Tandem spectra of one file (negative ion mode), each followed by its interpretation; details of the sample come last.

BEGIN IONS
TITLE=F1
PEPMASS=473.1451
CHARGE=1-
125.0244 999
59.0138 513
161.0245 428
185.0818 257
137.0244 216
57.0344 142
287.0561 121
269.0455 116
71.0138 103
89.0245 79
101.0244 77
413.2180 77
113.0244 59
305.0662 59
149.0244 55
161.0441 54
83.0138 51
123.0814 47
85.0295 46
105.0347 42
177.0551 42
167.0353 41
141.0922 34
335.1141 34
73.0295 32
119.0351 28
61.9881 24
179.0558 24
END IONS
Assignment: Likely formula C24H26O10 ([M-H]-, ion C24H25O10-). (p = 0.95). Collision energy 27.5.
Peaks:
- 305.0662 C15H13O7- (loss of C9H12O3)
- 287.0561 C15H11O6- (loss of C9H14O4)
- 269.0455 C15H9O5-
- 185.0818 C9H13O4-
- 177.0551 C10H9O3-
- 167.0353 C8H7O4-
- 161.0245 C9H5O3-
- 149.0244 C8H5O3-
- 137.0244 C7H5O3-
- 125.0244 C6H5O3-
- 123.0814 C8H11O-
- 113.0244 C5H5O3-
- 105.0347 C7H5O-
- 101.0244 C4H5O3-
- 89.0245 C3H5O3-
- 85.0295 C4H5O2-
- 83.0138 C4H3O2-
- 71.0138 C3H3O2-
- 59.0138 C2H3O2-
- 57.0344 C3H5O-

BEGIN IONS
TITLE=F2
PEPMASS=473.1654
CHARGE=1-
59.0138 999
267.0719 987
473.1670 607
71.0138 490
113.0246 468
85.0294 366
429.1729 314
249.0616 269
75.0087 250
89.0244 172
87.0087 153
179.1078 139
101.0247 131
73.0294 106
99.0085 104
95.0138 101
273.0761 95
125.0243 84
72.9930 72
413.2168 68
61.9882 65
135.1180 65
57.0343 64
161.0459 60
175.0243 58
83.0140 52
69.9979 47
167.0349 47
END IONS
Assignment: Likely formula C21H30O12 ([M-H]-, ion C21H29O12-). (p = 0.98). Collision energy 27.5.
Peaks:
- 473.1670 precursor
- 267.0719 C9H15O9-
- 249.0616 C9H13O8-
- 179.1078 C11H15O2-
- 175.0243 C6H7O6-
- 167.0349 C8H7O4-
- 161.0459 C6H9O5-
- 135.1180 C10H15-
- 125.0243 C6H5O3-
- 113.0246 C5H5O3-
- 101.0247 C4H5O3-
- 99.0085 C4H3O3-
- 95.0138 C5H3O2-
- 89.0244 C3H5O3-
- 87.0087 C3H3O3-
- 85.0294 C4H5O2-
- 83.0140 C4H3O2-
- 75.0087 C2H3O3-
- 73.0294 C3H5O2-
- 72.9930 C2HO3-
- 71.0138 C3H3O2-
- 59.0138 C2H3O2-
- 57.0343 C3H5O-

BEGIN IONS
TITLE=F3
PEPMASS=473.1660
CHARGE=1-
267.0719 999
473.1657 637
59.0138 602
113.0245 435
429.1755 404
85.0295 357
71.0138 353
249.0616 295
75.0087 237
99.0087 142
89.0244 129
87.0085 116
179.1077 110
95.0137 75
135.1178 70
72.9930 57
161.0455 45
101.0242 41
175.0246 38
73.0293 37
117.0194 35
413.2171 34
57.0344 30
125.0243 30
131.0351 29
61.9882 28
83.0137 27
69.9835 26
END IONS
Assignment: Likely formula C21H30O12 ([M-H]-, ion C21H29O12-). (p = 0.99). Collision energy 27.5.
Peaks:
- 473.1657 precursor
- 429.1755 C20H29O10- (loss of CO2)
- 267.0719 C9H15O9-
- 249.0616 C9H13O8-
- 179.1077 C11H15O2-
- 161.0455 C6H9O5-
- 135.1178 C10H15-
- 113.0245 C5H5O3-
- 101.0242 C4H5O3-
- 99.0087 C4H3O3-
- 95.0137 C5H3O2-
- 89.0244 C3H5O3-
- 87.0085 C3H3O3-
- 85.0295 C4H5O2-
- 75.0087 C2H3O3-
- 72.9930 C2HO3-
- 71.0138 C3H3O2-
- 59.0138 C2H3O2-

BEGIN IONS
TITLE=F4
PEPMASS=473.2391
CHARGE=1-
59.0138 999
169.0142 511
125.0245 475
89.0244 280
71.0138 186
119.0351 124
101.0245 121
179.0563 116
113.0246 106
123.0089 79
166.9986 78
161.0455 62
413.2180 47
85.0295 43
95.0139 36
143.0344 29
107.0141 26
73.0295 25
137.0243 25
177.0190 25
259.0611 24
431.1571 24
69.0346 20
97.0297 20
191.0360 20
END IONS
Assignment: Likely formula C23H38O10 ([M-H]-, ion C23H37O10-). Class: Prenol lipids. (p = 0.80). Collision energy 27.5.
Peaks:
- 413.2180 C21H33O8- (loss of C2H4O2)
- 179.0563 C6H11O6-
- 169.0142 C7H5O5-
- 161.0455 C6H9O5-
- 125.0245 C6H5O3-
- 119.0351 C4H7O4-
- 113.0246 C5H5O3-
- 101.0245 C4H5O3-
- 89.0244 C3H5O3-
- 85.0295 C4H5O2-
- 71.0138 C3H3O2-
- 59.0138 C2H3O2-

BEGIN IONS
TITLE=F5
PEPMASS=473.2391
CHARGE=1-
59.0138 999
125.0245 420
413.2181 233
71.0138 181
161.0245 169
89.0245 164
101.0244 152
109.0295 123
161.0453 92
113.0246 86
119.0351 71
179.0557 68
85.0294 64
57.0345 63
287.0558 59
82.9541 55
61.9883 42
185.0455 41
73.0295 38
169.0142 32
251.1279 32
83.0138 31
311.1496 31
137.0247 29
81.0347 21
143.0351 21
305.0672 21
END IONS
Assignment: Ion formula C23H37O10-; adduct and structure open. Class: Prenol lipids. (p = 0.99). Collision energy 27.5.
Peaks:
- 413.2181 C21H33O8- (loss of C2H4O2)
- 185.0455 C8H9O5-
- 179.0557 C6H11O6-
- 161.0453 C6H9O5-
- 161.0245 C9H5O3-
- 125.0245 C6H5O3-
- 119.0351 C4H7O4-
- 113.0246 C5H5O3-
- 109.0295 C6H5O2-
- 101.0244 C4H5O3-
- 89.0245 C3H5O3-
- 85.0294 C4H5O2-
- 71.0138 C3H3O2-
- 59.0138 C2H3O2-
- 57.0345 C3H5O-

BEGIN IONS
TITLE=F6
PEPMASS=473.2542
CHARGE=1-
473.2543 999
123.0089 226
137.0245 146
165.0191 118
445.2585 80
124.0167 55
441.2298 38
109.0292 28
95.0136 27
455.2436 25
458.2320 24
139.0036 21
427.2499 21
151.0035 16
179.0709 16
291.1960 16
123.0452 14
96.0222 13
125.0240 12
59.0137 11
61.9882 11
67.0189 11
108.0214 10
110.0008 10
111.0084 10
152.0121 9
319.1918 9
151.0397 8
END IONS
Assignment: Ion formula C27H37O7-; adduct and structure open. (p = 1.00). Collision energy 27.5.
Peaks:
- 473.2543 precursor
- 458.2320 C26H34O7-•
- 455.2436 C27H35O6- (loss of H2O)
- 445.2585 C26H37O6- (loss of CO)
- 441.2298 C26H33O6- (loss of CH4O)
- 427.2499 C26H35O5- (loss of CH2O2)
- 291.1960 C18H27O3- (loss of C9H10O4)
- 179.0709 C10H11O3-
- 165.0191 C8H5O4-
- 137.0245 C7H5O3-
- 125.0240 C6H5O3-
- 124.0167 C6H4O3-•
- 123.0452 C7H7O2-
- 111.0084 C5H3O3-
- 109.0292 C6H5O2-
- 95.0136 C5H3O2-
- 67.0189 C4H3O-
- 59.0137 C2H3O2-

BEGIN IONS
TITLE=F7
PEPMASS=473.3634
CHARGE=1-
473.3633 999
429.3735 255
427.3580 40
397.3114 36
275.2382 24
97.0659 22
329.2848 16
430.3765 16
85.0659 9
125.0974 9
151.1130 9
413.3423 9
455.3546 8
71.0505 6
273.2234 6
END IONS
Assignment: Ion formula C30H49O4-; adduct and structure open. (p = 1.00). Collision energy 27.5.
Peaks:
- 473.3633 precursor
- 429.3735 C29H49O2- (loss of CO2)
- 427.3580 C29H47O2- (loss of CH2O2)
- 397.3114 C27H41O2- (loss of C3H8O2)
- 329.2848 C23H37O- (loss of C7H12O3)
- 275.2382 C19H31O- (loss of C11H18O3)
- 97.0659 C6H9O-

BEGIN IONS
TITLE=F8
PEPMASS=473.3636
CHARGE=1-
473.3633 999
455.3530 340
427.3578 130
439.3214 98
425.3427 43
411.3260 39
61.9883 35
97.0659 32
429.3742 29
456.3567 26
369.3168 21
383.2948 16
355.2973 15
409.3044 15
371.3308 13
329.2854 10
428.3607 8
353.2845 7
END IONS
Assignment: Ion formula C30H49O4-; adduct and structure open. Class: Prenol lipids. (p = 1.00). Collision energy 27.5.
Peaks:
- 473.3633 precursor
- 455.3530 C30H47O3- (loss of H2O)
- 439.3214 C29H43O3- (loss of CH6O)
- 429.3742 C29H49O2- (loss of CO2)
- 427.3578 C29H47O2- (loss of CH2O2)
- 425.3427 C29H45O2- (loss of CH4O2)
- 411.3260 C28H43O2- (loss of C2H6O2)
- 383.2948 C26H39O2- (loss of C4H10O2)
- 369.3168 C26H41O- (loss of C4H8O3)
- 97.0659 C6H9O-

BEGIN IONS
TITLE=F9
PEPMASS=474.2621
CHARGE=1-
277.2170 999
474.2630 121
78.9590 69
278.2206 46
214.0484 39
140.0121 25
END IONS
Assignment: LPE 18:3, C23H42NO7P, [M-H]-; lysophosphatidylethanolamine by its class-specific fragments. Collision energy 27.5.
Peaks:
- 474.2630 precursor
- 277.2170 C18H29O2- (loss of C5H12NO5P)
- 78.9590 O3P-

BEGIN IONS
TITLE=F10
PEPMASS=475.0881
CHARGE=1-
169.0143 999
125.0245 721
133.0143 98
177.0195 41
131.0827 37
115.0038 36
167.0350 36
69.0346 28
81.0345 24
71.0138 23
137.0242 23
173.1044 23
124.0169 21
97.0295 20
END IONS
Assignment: Likely formula C22H20O12 ([M-H]-, ion C22H19O12-). Class: Benzene and substituted derivatives. (p = 0.97). Collision energy 27.5.
Peaks:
- 177.0195 C9H5O4-
- 169.0143 C7H5O5-
- 133.0143 C4H5O5-
- 125.0245 C6H5O3-

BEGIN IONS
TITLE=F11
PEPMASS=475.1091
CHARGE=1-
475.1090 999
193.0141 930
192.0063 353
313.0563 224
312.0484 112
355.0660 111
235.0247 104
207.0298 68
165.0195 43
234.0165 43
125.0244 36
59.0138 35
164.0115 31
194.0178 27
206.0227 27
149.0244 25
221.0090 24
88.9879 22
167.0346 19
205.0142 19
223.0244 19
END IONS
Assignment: Likely formula C19H24O14 ([M-H]-, ion C19H23O14-). (p = 0.99). Collision energy 27.5.
Peaks:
- 475.1090 precursor
- 313.0563 C13H13O9- (loss of C6H10O5)
- 312.0484 C13H12O9-•
- 235.0247 C11H7O6-
- 207.0298 C10H7O5-
- 193.0141 C9H5O5-
- 165.0195 C8H5O4-

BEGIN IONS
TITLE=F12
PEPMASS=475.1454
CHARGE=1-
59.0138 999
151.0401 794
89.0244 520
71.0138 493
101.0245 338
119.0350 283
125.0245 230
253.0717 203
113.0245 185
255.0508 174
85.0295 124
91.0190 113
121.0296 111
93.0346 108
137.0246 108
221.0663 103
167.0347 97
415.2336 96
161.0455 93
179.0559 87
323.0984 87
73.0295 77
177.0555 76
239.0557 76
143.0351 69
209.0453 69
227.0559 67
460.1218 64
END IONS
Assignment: Likely formula C20H28O13 ([M-H]-, ion C20H27O13-). Class: Organooxygen compounds. (p = 0.98). Collision energy 27.5.
Peaks:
- 323.0984 C12H19O10- (loss of C8H8O3)
- 255.0508 C11H11O7-
- 253.0717 C12H13O6-
- 239.0557 C11H11O6-
- 227.0559 C10H11O6-
- 221.0663 C8H13O7-
- 209.0453 C10H9O5-
- 179.0559 C6H11O6-
- 177.0555 C10H9O3-
- 167.0347 C8H7O4-
- 161.0455 C6H9O5-
- 151.0401 C8H7O3-
- 143.0351 C6H7O4-
- 137.0246 C7H5O3-
- 125.0245 C6H5O3-
- 121.0296 C7H5O2-
- 119.0350 C4H7O4-
- 113.0245 C5H5O3-
- 101.0245 C4H5O3-
- 93.0346 C6H5O-
- 89.0244 C3H5O3-
- 85.0295 C4H5O2-
- 73.0295 C3H5O2-
- 71.0138 C3H3O2-
- 59.0138 C2H3O2-
Possible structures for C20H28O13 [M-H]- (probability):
- COC(=O)c1ccccc1OC1OC(COC2OC(CO)C(O)C(O)C2O)C(O)C(O)C1O (in silico) 0.15
- other 0.85

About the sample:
Source given for the study: Ardisia japonica
MS platform: Q Exactive
Title: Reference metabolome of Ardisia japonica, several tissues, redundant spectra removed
